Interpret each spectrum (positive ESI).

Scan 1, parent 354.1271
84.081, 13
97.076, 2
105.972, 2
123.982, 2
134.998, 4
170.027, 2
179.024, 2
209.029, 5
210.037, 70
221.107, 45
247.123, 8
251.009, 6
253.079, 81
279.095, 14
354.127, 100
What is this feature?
Ion C19H20N3O2S+, likely [M+H]+ of C19H19N3O2S; structure open. Confidence 0.98. Retention 566 s. Energy setting: 35.
Ranked candidates for C19H19N3O2S [M+H]+: O=C(O)CN1CCN(C2=Nc3ccccc3Sc3ccccc32)CC1 (in silico): 0.20; something else: 0.80
Annotated peaks: 354.127 = C19H20N3O2S+ (precursor); 279.095 = C17H15N2S+ (C2H5NO2 lost); 253.079 = C15H13N2S+; 247.123 = C17H15N2+; 221.107 = C15H13N2+; 210.037 = C13H8NS+; 84.081 = C5H10N+

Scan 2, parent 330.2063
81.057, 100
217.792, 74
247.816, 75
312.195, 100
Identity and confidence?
Ion formula C20H28NO3+; adduct and structure open. Confidence 0.93. Retention 594 s. Energy setting: 35.
Ranked candidates for C20H27NO3 [M+H]+: Hetisine, C=C1CC23CC4C5C6(C)CC(O)CC57C(C2C(O)C1C(O)C37)N4C6: 0.08; Pseudokobusine, C=C1C2CC3C4N5CC6(C)CCCC47C(C2O)C3(CC5(O)C67)C1O: 0.05; something else: 0.87
Annotated peaks: 312.195 = C20H26NO2+ (H2O lost)

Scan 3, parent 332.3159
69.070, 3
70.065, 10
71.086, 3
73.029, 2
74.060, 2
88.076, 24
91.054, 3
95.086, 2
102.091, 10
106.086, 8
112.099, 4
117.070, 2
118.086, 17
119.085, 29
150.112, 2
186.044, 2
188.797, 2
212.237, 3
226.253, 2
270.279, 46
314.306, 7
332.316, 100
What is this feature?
Tentative composition C19H42NO3+. Confidence 0.88. Retention 613 s. Energy setting: 35.
Annotated peaks: 332.316 = C19H42NO3+ (precursor); 314.306 = C19H40NO2+ (H2O lost); 270.279 = C17H36NO+ (C2H6O2 lost); 226.253 = C15H32N+; 212.237 = C14H30N+; 150.112 = C6H16NO3+; 119.085 = C9H11+; 118.086 = C5H12NO2+; 106.086 = C4H12NO2+; 102.091 = C5H12NO+; 91.054 = C7H7+; 88.076 = C4H10NO+; 74.060 = C3H8NO+; 71.086 = C5H11+; 70.065 = C4H8N+; 69.070 = C5H9+

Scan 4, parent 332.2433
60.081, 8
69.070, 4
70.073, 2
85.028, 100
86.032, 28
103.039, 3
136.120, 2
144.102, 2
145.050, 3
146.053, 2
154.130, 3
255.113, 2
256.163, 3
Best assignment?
Level 3: CAR 10:0;O | C17H33NO5 | [M+H]+. Retention 583 s. Energy setting: 35.
Annotated peaks: 85.028 = C4H5O2+; 69.070 = C5H9+; 60.081 = C3H10N+

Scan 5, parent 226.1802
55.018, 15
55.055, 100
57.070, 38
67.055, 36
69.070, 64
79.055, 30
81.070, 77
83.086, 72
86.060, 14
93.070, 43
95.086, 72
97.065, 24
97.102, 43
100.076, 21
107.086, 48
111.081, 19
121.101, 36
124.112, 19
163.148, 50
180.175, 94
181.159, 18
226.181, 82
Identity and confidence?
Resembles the [M+H-H2O]+ spectrum of FA 13:1;O2 (m/z 227.1642); the precursor differs by +HN -O. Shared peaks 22, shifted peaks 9. Ion formula C13H24NO2+. Likely change: O replaced by NH (such as acid to amide). The link is tentative. Retention 613 s. Energy setting: 35.
Annotated peaks: 226.181 = C13H24NO2+ (precursor); 181.159 = C12H21O+ (CH3NO lost); 180.175 = C12H22N+ (CH2O2 lost); 163.148 = C12H19+ (CH5NO2 lost); 124.112 = C8H14N+; 121.101 = C9H13+; 111.081 = C7H11O+; 107.086 = C8H11+; 100.076 = C5H10NO+; 97.102 = C7H13+; 97.065 = C6H9O+; 95.086 = C7H11+; 93.070 = C7H9+; 83.086 = C6H11+; 81.070 = C6H9+; 79.055 = C6H7+; 69.070 = C5H9+; 67.055 = C5H7+; 57.070 = C4H9+; 55.055 = C4H7+; 55.018 = C3H3O+

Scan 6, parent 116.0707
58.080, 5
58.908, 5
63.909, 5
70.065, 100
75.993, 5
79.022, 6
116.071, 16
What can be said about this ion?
Ion C5H10NO2+, likely [M+H]+ of C5H9NO2; structure open. Confidence 0.94. Retention 600 s. Energy setting: 35.
Ranked candidates for C5H9NO2 [M+H]+: Proline, O=C(O)C1CCCN1: 0.39; Allylglycine, C=CCC(N)C(=O)O: 0.04; something else: 0.57
Annotated peaks: 116.071 = C5H10NO2+ (precursor); 70.065 = C4H8N+ (CH2O2 lost)

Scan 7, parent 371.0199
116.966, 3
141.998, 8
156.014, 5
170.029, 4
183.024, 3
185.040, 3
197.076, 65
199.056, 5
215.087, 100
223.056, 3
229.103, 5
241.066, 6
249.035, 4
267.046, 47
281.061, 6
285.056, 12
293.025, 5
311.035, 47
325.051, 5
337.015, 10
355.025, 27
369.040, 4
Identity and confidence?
Unknown. Retention 479 s. Energy setting: 35.

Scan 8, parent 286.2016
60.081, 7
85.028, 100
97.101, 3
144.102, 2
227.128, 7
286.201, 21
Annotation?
Ion formula C15H28NO4+; adduct and structure open. Confidence 1.00. Retention 481 s. Energy setting: 35.
Annotated peaks: 286.201 = C15H28NO4+ (precursor); 227.128 = C12H19O4+ (C3H9N lost); 85.028 = C4H5O2+; 60.081 = C3H10N+

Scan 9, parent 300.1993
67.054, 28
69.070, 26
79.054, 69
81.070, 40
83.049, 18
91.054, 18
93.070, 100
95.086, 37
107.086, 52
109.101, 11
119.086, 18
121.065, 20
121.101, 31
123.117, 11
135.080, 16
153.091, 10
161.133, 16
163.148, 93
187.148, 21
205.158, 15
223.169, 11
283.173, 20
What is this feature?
Ion formula C16H30NO2S+; adduct and structure open. Confidence 0.93. Retention 609 s. Energy setting: 35.
Annotated peaks: 283.173 = C16H27O2S+ (NH3 lost); 223.169 = C14H23O2+ (C2H7NS lost); 205.158 = C14H21O+ (C2H9NOS lost); 187.148 = C14H19+; 163.148 = C12H19+; 161.133 = C12H17+; 153.091 = C9H13O2+; 135.080 = C9H11O+; 123.117 = C9H15+; 121.101 = C9H13+; 121.065 = C8H9O+; 119.086 = C9H11+; 109.101 = C8H13+; 107.086 = C8H11+; 95.086 = C7H11+; 93.070 = C7H9+; 91.054 = C7H7+; 83.049 = C5H7O+; 81.070 = C6H9+; 79.054 = C6H7+; 69.070 = C5H9+; 67.054 = C5H7+

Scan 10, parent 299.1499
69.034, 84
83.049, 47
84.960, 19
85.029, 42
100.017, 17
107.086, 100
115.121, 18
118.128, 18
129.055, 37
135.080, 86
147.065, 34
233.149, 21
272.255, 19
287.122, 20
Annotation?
Ion C15H23O6+, likely [M+H]+ of C15H22O6; structure open. Confidence 0.93. Retention 512 s. Energy setting: 35.
Ranked candidates for C15H22O6 [M+H]+: Cc1ccc(C2OCC(O)C(C(O)C(O)CO)O2)cc1C: 0.14; Cc1ccc(C2OC(CO)C(O)C(C(O)CO)O2)cc1C: 0.11; Cc1ccc(C2OCC(O)C(C(O)C(O)CO)O2)c(C)c1: 0.05; something else: 0.70
Annotated peaks: 147.065 = C6H11O4+; 135.080 = C9H11O+; 129.055 = C6H9O3+; 107.086 = C8H11+; 85.029 = C4H5O2+; 83.049 = C5H7O+; 69.034 = C4H5O+

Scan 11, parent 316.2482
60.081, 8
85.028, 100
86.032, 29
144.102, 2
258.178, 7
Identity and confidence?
C17H33NO4, seen as [M+H]+: CAR 10:0. Retention 607 s. Energy setting: 35.
Annotated peaks: 144.102 = C7H14NO2+; 85.028 = C4H5O2+; 60.081 = C3H10N+

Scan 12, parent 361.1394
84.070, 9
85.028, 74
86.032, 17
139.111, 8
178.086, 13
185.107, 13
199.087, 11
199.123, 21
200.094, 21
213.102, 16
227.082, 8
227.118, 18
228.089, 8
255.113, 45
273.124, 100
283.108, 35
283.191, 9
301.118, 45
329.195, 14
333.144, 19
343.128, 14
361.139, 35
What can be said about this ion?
Ion C18H21N2O6+, likely [M+H]+ of C18H20N2O6; structure open. Confidence 0.81. Retention 587 s. Energy setting: 35.
Annotated peaks: 361.139 = C18H21N2O6+ (precursor); 333.144 = C17H21N2O5+ (CO lost); 301.118 = C16H17N2O4+ (C2H4O2 lost); 283.108 = C16H15N2O3+ (C2H6O3 lost); 273.124 = C15H17N2O3+ (C3H4O3 lost); 255.113 = C15H15N2O2+; 227.118 = C14H15N2O+; 227.082 = C13H11N2O2+; 213.102 = C13H13N2O+; 200.094 = C12H12N2O+•; 199.123 = C13H15N2+; 199.087 = C12H11N2O+; 185.107 = C12H13N2+; 178.086 = C10H12NO2+; 139.111 = C9H15O+; 85.028 = C4H5O2+

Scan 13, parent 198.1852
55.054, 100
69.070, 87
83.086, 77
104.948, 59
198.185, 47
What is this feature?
Ion formula C12H24NO+; adduct and structure open. Confidence 1.00. Retention 608 s. Energy setting: 35.
Annotated peaks: 198.185 = C12H24NO+ (precursor); 83.086 = C6H11+; 69.070 = C5H9+; 55.054 = C4H7+

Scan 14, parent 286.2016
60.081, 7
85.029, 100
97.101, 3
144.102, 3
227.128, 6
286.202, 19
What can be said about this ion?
Ion formula C15H28NO4+; adduct and structure open. Likely class: Fatty Acyls. Confidence 1.00. Retention 506 s. Energy setting: 35.
Annotated peaks: 286.202 = C15H28NO4+ (precursor); 227.128 = C12H19O4+ (C3H9N lost); 85.029 = C4H5O2+; 60.081 = C3H10N+

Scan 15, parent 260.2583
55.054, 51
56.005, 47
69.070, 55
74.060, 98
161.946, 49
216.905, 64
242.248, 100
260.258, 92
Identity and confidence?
Ion formula C15H34NO2+; adduct and structure open. Confidence 0.92. Retention 606 s. Energy setting: 35.
Annotated peaks: 260.258 = C15H34NO2+ (precursor); 242.248 = C15H32NO+ (H2O lost); 74.060 = C3H8NO+; 69.070 = C5H9+; 55.054 = C4H7+

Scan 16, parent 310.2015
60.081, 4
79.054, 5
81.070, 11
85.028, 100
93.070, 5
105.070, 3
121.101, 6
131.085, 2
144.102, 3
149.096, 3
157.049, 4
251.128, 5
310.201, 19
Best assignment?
acylcarnitine; CAR 10:3; C17H27NO4; [M+H]+. Retention 524 s. Energy setting: 35.
Annotated peaks: 310.201 = C17H28NO4+ (precursor); 251.128 = C14H19O4+ (C3H9N lost); 157.049 = C7H9O4+; 121.101 = C9H13+; 93.070 = C7H9+; 85.028 = C4H5O2+; 81.070 = C6H9+; 79.054 = C6H7+; 60.081 = C3H10N+

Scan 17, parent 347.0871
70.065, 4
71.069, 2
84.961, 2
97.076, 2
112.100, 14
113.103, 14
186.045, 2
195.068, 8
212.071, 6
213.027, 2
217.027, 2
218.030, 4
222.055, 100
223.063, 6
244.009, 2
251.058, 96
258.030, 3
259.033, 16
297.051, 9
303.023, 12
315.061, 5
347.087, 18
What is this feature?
Ion C16H15N2O7+, likely [M+H]+ of C16H14N2O7; structure open. Confidence 0.92. Retention 488 s. Energy setting: 35.
Ranked candidates for C16H14N2O7 [M+H]+: COC(=O)c1c(C)nc(CO)c(C(=O)O)c1-c1ccccc1[N+](=O)[O-]: 0.12; COC(=O)c1c(C)nc(CO)c(C(=O)O)c1-c1cccc([N+](=O)[O-])c1 (in silico): 0.03; something else: 0.85
Annotated peaks: 347.087 = C16H15N2O7+ (precursor); 315.061 = C15H11N2O6+ (CH4O lost); 297.051 = C15H9N2O5+ (CH6O2 lost); 251.058 = C15H9NO3+•; 222.055 = C14H8NO2+; 218.030 = C7H8NO7+; 212.071 = C13H10NO2+

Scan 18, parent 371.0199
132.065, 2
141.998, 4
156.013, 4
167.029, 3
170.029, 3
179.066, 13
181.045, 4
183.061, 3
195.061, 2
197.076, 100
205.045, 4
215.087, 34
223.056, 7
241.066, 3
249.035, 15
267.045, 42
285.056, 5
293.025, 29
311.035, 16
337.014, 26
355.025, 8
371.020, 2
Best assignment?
Unknown. Retention 482 s. Energy setting: 35.

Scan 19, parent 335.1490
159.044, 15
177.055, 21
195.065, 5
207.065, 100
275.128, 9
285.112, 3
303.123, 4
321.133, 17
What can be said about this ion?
[M+H]+ of C18H22O6; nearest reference COC(=O)CCC(C)=CCc1c(O)c2c(c(C)c1OC)COC2=O, or a close isomer. Retention 590 s. Energy setting: 35.
Annotated peaks: 321.133 = C17H21O6+ (CH2 lost); 303.123 = C17H19O5+ (CH4O lost); 285.112 = C17H17O4+ (CH6O2 lost); 275.128 = C16H19O4+ (C2H4O2 lost); 207.065 = C11H11O4+; 195.065 = C10H11O4+; 177.055 = C10H9O3+; 159.044 = C10H7O2+

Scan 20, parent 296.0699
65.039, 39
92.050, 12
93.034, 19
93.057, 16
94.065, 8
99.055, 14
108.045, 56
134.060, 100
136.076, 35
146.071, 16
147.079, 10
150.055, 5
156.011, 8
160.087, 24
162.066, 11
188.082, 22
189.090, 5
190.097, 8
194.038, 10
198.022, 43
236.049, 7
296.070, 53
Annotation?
Putatively Acetyl-sulfamethoxazole (C12H13N3O4S, [M+H]+): CC(=O)Nc1ccc(S(=O)(=O)Nc2cc(C)on2)cc1. Retention 467 s. Energy setting: 35.
Annotated peaks: 296.070 = C12H14N3O4S+ (precursor); 236.049 = C10H10N3O2S+ (C2H4O2 lost); 198.022 = C8H8NO3S+ (*S(=O)(=O)c1ccc(NC(C)=O)cc1); 194.038 = C8H8N3OS+; 190.097 = C10H12N3O+; 188.082 = C10H10N3O+; 162.066 = C8H8N3O+; 160.087 = C9H10N3+; 156.011 = C6H6NO2S+; 150.055 = C8H8NO2+; 146.071 = C8H8N3+; 136.076 = C8H10NO+ (*c1ccc(NC(C)=O)cc1); 134.060 = C8H8NO+ (*c1ccc(NC(C)=O)cc1); 108.045 = C6H6NO+; 99.055 = C4H7N2O+ (*Nc1cc(C)on1); 94.065 = C6H8N+; 93.057 = C6H7N+•; 93.034 = C6H5O+; 92.050 = C6H6N+; 65.039 = C5H5+

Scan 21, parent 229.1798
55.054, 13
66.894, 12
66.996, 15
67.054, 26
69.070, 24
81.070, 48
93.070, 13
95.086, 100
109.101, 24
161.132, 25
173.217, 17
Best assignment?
Ion C13H25O3+, likely [M+H]+ of C13H24O3; structure open. Confidence 0.93. Retention 606 s. Energy setting: 35.
Annotated peaks: 161.132 = C12H17+ (CH8O3 lost); 109.101 = C8H13+; 95.086 = C7H11+; 93.070 = C7H9+; 81.070 = C6H9+; 69.070 = C5H9+; 67.054 = C5H7+; 55.054 = C4H7+

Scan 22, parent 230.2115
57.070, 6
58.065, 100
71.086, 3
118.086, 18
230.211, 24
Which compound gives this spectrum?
Ion formula C13H28NO2+; adduct and structure open. Confidence 1.00. Retention 584 s. Energy setting: 35.
Ranked candidates for C13H28NO2 [M]+: (2-methoxy-2-oxoethyl)-dimethyl-octylazanium, CCCCCCCC[N+](C)(C)CC(=O)OC: 0.25; something else: 0.75
Annotated peaks: 230.211 = C13H28NO2+ (precursor); 118.086 = C5H12NO2+; 58.065 = C3H8N+; 57.070 = C4H9+

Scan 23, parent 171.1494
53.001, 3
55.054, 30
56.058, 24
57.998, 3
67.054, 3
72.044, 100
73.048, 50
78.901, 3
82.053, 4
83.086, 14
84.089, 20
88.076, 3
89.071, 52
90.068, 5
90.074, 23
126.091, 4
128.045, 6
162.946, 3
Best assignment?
Ion C9H19N2O+, likely [M+H]+ of C9H18N2O; structure open. Confidence 0.92. Retention 516 s. Energy setting: 35.
Ranked candidates for C9H18N2O [M+H]+: 3-Cyclohexyl-1,1-dimethylurea, CN(C)C(=O)NC1CCCCC1: 0.49; something else: 0.51
Annotated peaks: 89.071 = C3H9N2O+ (C6H10 lost); 83.086 = C6H11+ (C3H8N2O lost); 72.044 = C3H6NO+ (C6H13N lost); 55.054 = C4H7+

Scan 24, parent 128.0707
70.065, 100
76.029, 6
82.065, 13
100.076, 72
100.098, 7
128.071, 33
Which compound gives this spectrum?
Ion formula C6H10NO2+; adduct and structure open. Confidence 0.99. Retention 609 s. Energy setting: 35.
Ranked candidates for C6H9NO2 [M+H]+: 5,6,7,7a-tetrahydro-3H-pyrrolo[1,2-c][1,3]oxazol-1-one, O=C1OCN2CCCC12: 0.21; something else: 0.79
Annotated peaks: 128.071 = C6H10NO2+ (precursor); 100.076 = C5H10NO+ (CO lost); 82.065 = C5H8N+ (CH2O2 lost); 70.065 = C4H8N+ (C2H2O2 lost)

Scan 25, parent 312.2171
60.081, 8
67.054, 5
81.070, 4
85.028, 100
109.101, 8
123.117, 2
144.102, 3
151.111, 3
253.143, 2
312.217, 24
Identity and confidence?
CAR 10:2, C17H29NO4, [M+H]+; acylcarnitine by its class-specific fragments. The chain is known only by its carbons and double bonds. Retention 581 s. Energy setting: 35.
Annotated peaks: 312.217 = C17H30NO4+ (precursor); 109.101 = C8H13+; 85.028 = C4H5O2+; 81.070 = C6H9+; 67.054 = C5H7+; 60.081 = C3H10N+

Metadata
Acquired on: Thermo Orbitrap ID-X tribrid
Run type: pooled QC
Run details: material: Blood (plasma); chromatography: Reversed phase; Thermo Accucore C18 (100 2.1mm, 2.6um)
Title: Metabolomics of COVID patients
